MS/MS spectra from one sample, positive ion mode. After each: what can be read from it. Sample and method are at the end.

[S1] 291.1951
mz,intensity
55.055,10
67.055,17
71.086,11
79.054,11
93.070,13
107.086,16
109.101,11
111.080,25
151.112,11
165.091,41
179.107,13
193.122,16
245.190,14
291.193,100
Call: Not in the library, but it fragments like FA 18:4 offset by +13.9793 = +O -H2. Likely C18H26O3, observed as [M+H]+. The link is tentative. RT = 242 s.
Assigned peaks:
  55.055: C4H7+
  67.055: C5H7+
  71.086: C5H11+
  79.054: C6H7+
  93.070: C7H9+
  107.086: C8H11+
  109.101: C8H13+
  111.080: C7H11O+
  151.112: C10H15O+
  165.091: C10H13O2+
  179.107: C11H15O2+
  193.122: C12H17O2+
  291.193: C18H27O3+ (precursor)

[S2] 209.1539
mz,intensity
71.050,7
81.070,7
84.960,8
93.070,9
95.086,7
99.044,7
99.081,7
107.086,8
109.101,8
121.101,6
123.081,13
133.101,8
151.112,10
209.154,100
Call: Ion formula C13H21O2+; adduct and structure open. RT = 245 s.
Assigned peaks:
  71.050: C4H7O+
  81.070: C6H9+
  93.070: C7H9+
  95.086: C7H11+
  99.044: C5H7O2+
  99.081: C6H11O+
  107.086: C8H11+
  109.101: C8H13+
  121.101: C9H13+
  133.101: C10H13+
  151.112: C10H15O+
  209.154: C13H21O2+ (precursor)

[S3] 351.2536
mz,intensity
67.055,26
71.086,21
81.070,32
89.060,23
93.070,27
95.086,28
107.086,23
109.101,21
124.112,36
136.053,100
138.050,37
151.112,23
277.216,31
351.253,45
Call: Likely formula C21H34O4 ([M+H]+, ion C21H35O4+). RT = 247 s.
Assigned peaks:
  67.055: C5H7+
  71.086: C5H11+
  81.070: C6H9+
  93.070: C7H9+
  95.086: C7H11+
  107.086: C8H11+
  109.101: C8H13+
  136.053: C8H8O2+•
  151.112: C10H15O+
  277.216: C18H29O2+
  351.253: C21H35O4+ (precursor)

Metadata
Species: Homo sapiens
Acquired on: Q Exactive
Study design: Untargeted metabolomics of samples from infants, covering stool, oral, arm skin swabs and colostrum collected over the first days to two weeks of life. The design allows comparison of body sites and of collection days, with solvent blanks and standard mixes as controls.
Extract: ethanol-water (9:1)
Time: day 14
Material: oral cavity swab
Method: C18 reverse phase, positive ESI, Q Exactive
Tags: SEED, untargeted metabolomics, fecal
